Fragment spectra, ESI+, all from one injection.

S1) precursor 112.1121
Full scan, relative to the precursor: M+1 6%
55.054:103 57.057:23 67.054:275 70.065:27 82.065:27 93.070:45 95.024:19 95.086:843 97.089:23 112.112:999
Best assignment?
The ion is C7H14N+. (p = 1.00). It comes off at 4.5 min. CE 57.
Annotated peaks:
55.054 C4H7+ loss of C3H7N
67.054 C5H7+ loss of C2H7N
95.086 C7H11+ loss of NH3
112.112 C7H14N+ (precursor)

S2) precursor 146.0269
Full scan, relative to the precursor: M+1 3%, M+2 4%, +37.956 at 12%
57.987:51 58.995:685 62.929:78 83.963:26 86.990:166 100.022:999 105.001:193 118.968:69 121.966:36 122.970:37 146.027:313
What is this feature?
The ion is C5H8NO2S+. Class: Carboxylic acids and derivatives. (p = 1.00). It comes off at 4.5 min. CE 57.
Annotated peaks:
58.995 C2H3S+ loss of C3H5NO2
86.990 C3H3OS+ loss of C2H5NO
100.022 C4H6NS+ loss of CH2O2
105.001 C3H5O2S+ loss of C2H3N
146.027 C5H8NO2S+ (precursor)

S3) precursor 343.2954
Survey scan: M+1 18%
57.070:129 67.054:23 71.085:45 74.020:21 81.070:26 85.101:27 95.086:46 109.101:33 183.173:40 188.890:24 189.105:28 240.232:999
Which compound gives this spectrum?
[M+H]+, C19H38N2O3, CCCCCCCCCCCC(=O)NCCC[N+](C)(C)CC(=O)[O-], Lauramidopropyl betaine [level 2] Chain isomers are possible. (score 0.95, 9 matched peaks). It comes off at 4.5 min. CE 57.
Annotated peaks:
57.070 C4H9+
67.054 C5H7+
71.085 C5H11+
81.070 C6H9+
85.101 C6H13+
95.086 C7H11+
109.101 C8H13+
183.173 C12H23O+
240.232 C15H30NO+

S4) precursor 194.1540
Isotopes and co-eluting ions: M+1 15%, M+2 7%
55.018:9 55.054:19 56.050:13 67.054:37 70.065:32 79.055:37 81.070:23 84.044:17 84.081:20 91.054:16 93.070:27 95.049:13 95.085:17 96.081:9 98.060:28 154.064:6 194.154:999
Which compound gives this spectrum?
Ion C12H20NO+, likely [M+H]+ of C12H19NO; structure open. (p = 0.86). It comes off at 4.6 min. CE 57.
Ranked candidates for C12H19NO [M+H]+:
1-azatricyclo[7.3.1.05,13]tridecan-2-one, O=C1CCC2CCCC3CCCN1C32: 15%
4-methyl-9-azatricyclo[7.3.0.03,5]dodecan-8-one, CC1C2CCC(=O)N3CCCC3CC12: 6%
C=CCC1CCCC(=O)N2CCCC12: 5%
something else: 74%
Annotated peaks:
55.018 C3H3O+
55.054 C4H7+
56.050 C3H6N+
67.054 C5H7+
70.065 C4H8N+
79.055 C6H7+
81.070 C6H9+
84.044 C4H6NO+
84.081 C5H10N+
91.054 C7H7+
93.070 C7H9+
95.049 C6H7O+ loss of C6H13N
95.085 C7H11+ loss of C5H9NO
96.081 C6H10N+ loss of C6H10O
98.060 C5H8NO+ loss of C7H12
194.154 C12H20NO+ (precursor)

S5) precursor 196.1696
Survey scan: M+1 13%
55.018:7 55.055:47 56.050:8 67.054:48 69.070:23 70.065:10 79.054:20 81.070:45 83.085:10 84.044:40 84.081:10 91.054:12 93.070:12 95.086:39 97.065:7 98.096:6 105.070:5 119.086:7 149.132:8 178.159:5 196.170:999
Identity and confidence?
Ion C12H22NO+, likely [M+H]+ of C12H21NO; structure open. (p = 0.75). It comes off at 4.6 min. CE 57.
Ranked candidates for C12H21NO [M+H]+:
5-[(E)-oct-1-enyl]pyrrolidin-2-one, CCCCCCC=CC1CCC(=O)N1: 16%
something else: 84%
Annotated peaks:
55.018 C3H3O+
55.055 C4H7+
56.050 C3H6N+
67.054 C5H7+
69.070 C5H9+
70.065 C4H8N+
79.054 C6H7+
81.070 C6H9+
83.085 C6H11+
84.044 C4H6NO+
84.081 C5H10N+
91.054 C7H7+
93.070 C7H9+
95.086 C7H11+
97.065 C6H9O+ loss of C6H13N
98.096 C6H12N+ loss of C6H10O
105.070 C8H9+ loss of C4H13NO
119.086 C9H11+ loss of C3H11NO
149.132 C11H17+ loss of CH5NO
178.159 C12H20N+ loss of H2O
196.170 C12H22NO+ (precursor)

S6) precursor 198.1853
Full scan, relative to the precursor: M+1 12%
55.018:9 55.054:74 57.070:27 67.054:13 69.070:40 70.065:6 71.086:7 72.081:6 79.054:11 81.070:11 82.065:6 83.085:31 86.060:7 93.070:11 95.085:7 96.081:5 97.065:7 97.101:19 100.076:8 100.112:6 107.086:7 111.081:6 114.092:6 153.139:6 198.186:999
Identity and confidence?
The ion is C12H24NO+. (p = 1.00). It comes off at 4.6 min. CE 57.
Ranked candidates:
Azacyclotridecan-2-one, O=C1CCCCCCCCCCCN1 as [M+H]+: 45%
5-aminododecanoic acid, CCCCCCCC(N)CCCC(=O)O as [M+H-H2O]+: 3%
something else: 52%
Annotated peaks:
55.018 C3H3O+
55.054 C4H7+
57.070 C4H9+
67.054 C5H7+
69.070 C5H9+
70.065 C4H8N+
71.086 C5H11+
72.081 C4H10N+
79.054 C6H7+
81.070 C6H9+
82.065 C5H8N+
83.085 C6H11+
86.060 C4H8NO+
93.070 C7H9+
95.085 C7H11+
96.081 C6H10N+
97.065 C6H9O+
97.101 C7H13+
100.076 C5H10NO+ loss of C7H14
100.112 C6H14N+ loss of C6H10O
107.086 C8H11+ loss of C4H13NO
111.081 C7H11O+ loss of C5H13N
114.092 C6H12NO+ loss of C6H12
198.186 C12H24NO+ (precursor)

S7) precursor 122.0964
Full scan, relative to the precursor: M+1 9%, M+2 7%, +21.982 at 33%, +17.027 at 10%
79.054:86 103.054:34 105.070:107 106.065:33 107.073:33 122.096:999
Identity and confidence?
2,6-Xylidine, C8H11N, [M+H]+, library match (level 2). SMILES Cc1cccc(C)c1N Ambiguous: 2,4-Dimethylaniline (Cc1ccc(N)c(C)c1) fits too. Class: Benzenoids / Benzene and substituted derivatives. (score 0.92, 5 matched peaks). It comes off at 4.6 min. CE 57.
Annotated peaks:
79.054 C6H7+ loss of C2H5N
105.070 C8H9+ loss of NH3
106.065 C7H8N+ loss of CH4
122.096 C8H12N+ (precursor)

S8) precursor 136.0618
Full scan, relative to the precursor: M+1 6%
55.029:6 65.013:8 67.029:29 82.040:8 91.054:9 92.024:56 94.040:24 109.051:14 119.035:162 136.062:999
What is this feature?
The ion is C5H6N5+. Class: Imidazopyrimidines. (p = 1.00). It comes off at 4.6 min. CE 57.
Annotated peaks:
65.013 C3HN2+ loss of C2H5N3
67.029 C3H3N2+ loss of C2H3N3
82.040 C3H4N3+ loss of C2H2N2
92.024 C4H2N3+ loss of CH4N2
94.040 C4H4N3+ loss of CH2N2
109.051 C4H5N4+ loss of HCN
119.035 C5H3N4+ loss of NH3
136.062 C5H6N5+ (precursor)

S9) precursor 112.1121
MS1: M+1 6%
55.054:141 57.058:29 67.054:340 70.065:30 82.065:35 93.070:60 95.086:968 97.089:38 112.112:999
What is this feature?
The ion is C7H14N+. (p = 1.00). It comes off at 4.6 min. CE 57.
Annotated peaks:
55.054 C4H7+ loss of C3H7N
67.054 C5H7+ loss of C2H7N
95.086 C7H11+ loss of NH3
112.112 C7H14N+ (precursor)

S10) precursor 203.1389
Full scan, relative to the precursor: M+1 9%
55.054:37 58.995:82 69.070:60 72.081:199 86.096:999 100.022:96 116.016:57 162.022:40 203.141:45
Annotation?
The ion is C9H19N2O3+. (p = 0.98). It comes off at 4.6 min. CE 57.
Annotated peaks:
69.070 C5H9+
72.081 C4H10N+
86.096 C5H12N+
203.141 C9H19N2O3+ (precursor)

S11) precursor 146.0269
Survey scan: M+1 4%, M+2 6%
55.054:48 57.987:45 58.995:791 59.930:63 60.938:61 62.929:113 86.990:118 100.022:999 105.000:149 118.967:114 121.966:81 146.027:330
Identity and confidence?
The ion is C5H8NO2S+. Class: Carboxylic acids and derivatives. (p = 1.00). It comes off at 4.6 min. CE 57.
Annotated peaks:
55.054 C4H7+ loss of CHNO2S
58.995 C2H3S+ loss of C3H5NO2
86.990 C3H3OS+ loss of C2H5NO
100.022 C4H6NS+ loss of CH2O2
105.000 C3H5O2S+ loss of C2H3N
146.027 C5H8NO2S+ (precursor)

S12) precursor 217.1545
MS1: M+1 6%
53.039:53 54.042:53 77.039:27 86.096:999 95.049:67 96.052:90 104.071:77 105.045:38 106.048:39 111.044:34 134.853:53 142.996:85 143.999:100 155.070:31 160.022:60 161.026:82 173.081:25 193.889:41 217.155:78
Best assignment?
Ion C10H21N2O3+, likely [M+H]+ of C10H20N2O3; structure open. Class: Carboxylic acids and derivatives. (p = 0.97). It comes off at 4.6 min. CE 57.
Ranked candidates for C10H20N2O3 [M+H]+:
ethyl 2-[[(2S)-2-amino-4-methylpentanoyl]amino]acetate, CCOC(=O)CNC(=O)C(N)CC(C)C: 5%
COC(=O)C(C)NC(=O)C(N)CC(C)C: 3%
4-[[(2S)-2-amino-4-methylpentanoyl]amino]butanoic acid, CC(C)CC(N)C(=O)NCCCC(=O)O (in silico): 3%
something else: 89%
Annotated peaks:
53.039 C4H5+
86.096 C5H12N+
95.049 C6H7O+
104.071 C4H10NO2+
217.155 C10H21N2O3+ (precursor)

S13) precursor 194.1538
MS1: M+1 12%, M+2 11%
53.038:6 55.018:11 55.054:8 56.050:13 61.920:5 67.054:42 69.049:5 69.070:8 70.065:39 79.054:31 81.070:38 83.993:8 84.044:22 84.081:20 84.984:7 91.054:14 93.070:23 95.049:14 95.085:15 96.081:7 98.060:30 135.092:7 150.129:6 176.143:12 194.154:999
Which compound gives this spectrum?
Ion C12H20NO+, likely [M+H]+ of C12H19NO; structure open. (p = 0.86). It comes off at 4.6 min. CE 57.
Ranked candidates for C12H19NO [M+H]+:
1-azatricyclo[7.3.1.05,13]tridecan-2-one, O=C1CCC2CCCC3CCCN1C32: 15%
4-methyl-9-azatricyclo[7.3.0.03,5]dodecan-8-one, CC1C2CCC(=O)N3CCCC3CC12: 6%
C=CCC1CCCC(=O)N2CCCC12: 5%
something else: 74%
Annotated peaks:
53.038 C4H5+
55.018 C3H3O+
55.054 C4H7+
56.050 C3H6N+
67.054 C5H7+
69.070 C5H9+
70.065 C4H8N+
79.054 C6H7+
81.070 C6H9+
84.044 C4H6NO+
84.081 C5H10N+
91.054 C7H7+
93.070 C7H9+
95.049 C6H7O+ loss of C6H13N
95.085 C7H11+ loss of C5H9NO
96.081 C6H10N+ loss of C6H10O
98.060 C5H8NO+ loss of C7H12
176.143 C12H18N+ loss of H2O
194.154 C12H20NO+ (precursor)

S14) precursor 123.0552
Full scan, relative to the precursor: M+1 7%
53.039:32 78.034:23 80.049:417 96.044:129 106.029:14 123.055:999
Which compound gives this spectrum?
Neutral formula C6H6N2O ([M+H]+); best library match Nicotinamide, SMILES c1ncccc1C(=N)O. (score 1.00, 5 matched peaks). It comes off at 4.6 min. CE 57.
Annotated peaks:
53.039 C4H5+ loss of C2H2N2O
78.034 C5H4N+ loss of CH3NO
80.049 C5H6N+ loss of HNCO
96.044 C5H6NO+ loss of HCN
106.029 C6H4NO+ loss of NH3
123.055 C6H7N2O+ (precursor)

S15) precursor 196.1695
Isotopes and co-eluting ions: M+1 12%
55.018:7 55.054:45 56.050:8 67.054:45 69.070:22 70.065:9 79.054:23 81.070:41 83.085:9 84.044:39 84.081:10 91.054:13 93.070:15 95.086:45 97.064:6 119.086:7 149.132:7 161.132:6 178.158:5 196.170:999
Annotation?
Ion C12H22NO+, likely [M+H]+ of C12H21NO; structure open. (p = 0.75). It comes off at 4.6 min. CE 57.
Ranked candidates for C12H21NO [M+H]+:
5-[(E)-oct-1-enyl]pyrrolidin-2-one, CCCCCCC=CC1CCC(=O)N1: 16%
something else: 84%
Annotated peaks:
55.018 C3H3O+
55.054 C4H7+
56.050 C3H6N+
67.054 C5H7+
69.070 C5H9+
70.065 C4H8N+
79.054 C6H7+
81.070 C6H9+
83.085 C6H11+
84.044 C4H6NO+
84.081 C5H10N+
91.054 C7H7+
93.070 C7H9+
95.086 C7H11+
97.064 C6H9O+ loss of C6H13N
119.086 C9H11+ loss of C3H11NO
149.132 C11H17+ loss of CH5NO
161.132 C12H17+ loss of H2O + NH3
178.158 C12H20N+ loss of H2O
196.170 C12H22NO+ (precursor)

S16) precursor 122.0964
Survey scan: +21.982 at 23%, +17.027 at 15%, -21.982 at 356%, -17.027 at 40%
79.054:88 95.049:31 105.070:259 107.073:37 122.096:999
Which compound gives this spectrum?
The ion is C8H12N+. (p = 1.00). It comes off at 4.6 min. CE 57.
Annotated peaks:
79.054 C6H7+ loss of C2H5N
105.070 C8H9+ loss of NH3
122.096 C8H12N+ (precursor)

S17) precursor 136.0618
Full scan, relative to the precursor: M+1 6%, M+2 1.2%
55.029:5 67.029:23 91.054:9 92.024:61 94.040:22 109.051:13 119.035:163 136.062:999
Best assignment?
The ion is C5H6N5+. Class: Imidazopyrimidines. (p = 1.00). It comes off at 4.7 min. CE 57.
Annotated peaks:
67.029 C3H3N2+ loss of C2H3N3
92.024 C4H2N3+ loss of CH4N2
94.040 C4H4N3+ loss of CH2N2
109.051 C4H5N4+ loss of HCN
119.035 C5H3N4+ loss of NH3
136.062 C5H6N5+ (precursor)

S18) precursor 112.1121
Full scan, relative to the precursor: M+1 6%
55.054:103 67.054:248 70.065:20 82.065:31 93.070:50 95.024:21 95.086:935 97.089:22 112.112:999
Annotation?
The ion is C7H14N+. (p = 1.00). It comes off at 4.7 min. CE 57.
Annotated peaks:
55.054 C4H7+ loss of C3H7N
67.054 C5H7+ loss of C2H7N
95.086 C7H11+ loss of NH3
112.112 C7H14N+ (precursor)

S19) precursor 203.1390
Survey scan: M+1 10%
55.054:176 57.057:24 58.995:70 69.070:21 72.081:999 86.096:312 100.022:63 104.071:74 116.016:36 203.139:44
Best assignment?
The ion is C9H19N2O3+. Class: Carboxylic acids and derivatives. (p = 1.00). It comes off at 4.7 min. CE 57.
Annotated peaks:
55.054 C4H7+
72.081 C4H10N+
86.096 C5H12N+
104.071 C4H10NO2+ loss of C5H9NO
203.139 C9H19N2O3+ (precursor)

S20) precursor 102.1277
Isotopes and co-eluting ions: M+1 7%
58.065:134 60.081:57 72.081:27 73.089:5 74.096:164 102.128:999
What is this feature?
Ion C6H16N+, likely [M+H]+ of C6H15N; structure open. Class: Organonitrogen compounds. (p = 0.97). It comes off at 4.7 min. CE 57.
Ranked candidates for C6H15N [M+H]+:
Triethylamine, CCN(CC)CC: 40%
something else: 60%
Annotated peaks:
58.065 C3H8N+ loss of C3H8
60.081 C3H10N+ loss of C3H6
72.081 C4H10N+ loss of C2H6
74.096 C4H12N+ loss of C2H4
102.128 C6H16N+ (precursor)

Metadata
Source: Homo sapiens; Rickettsia parkeri
MS platform: Thermo Q Exactive HF hybrid Orbitrap
Sample: treatment: Rickettsia parkeri infection; material: A549 cells; time: 4 days; strain: A549; genotype: Rickettsia parkeri & human
Study: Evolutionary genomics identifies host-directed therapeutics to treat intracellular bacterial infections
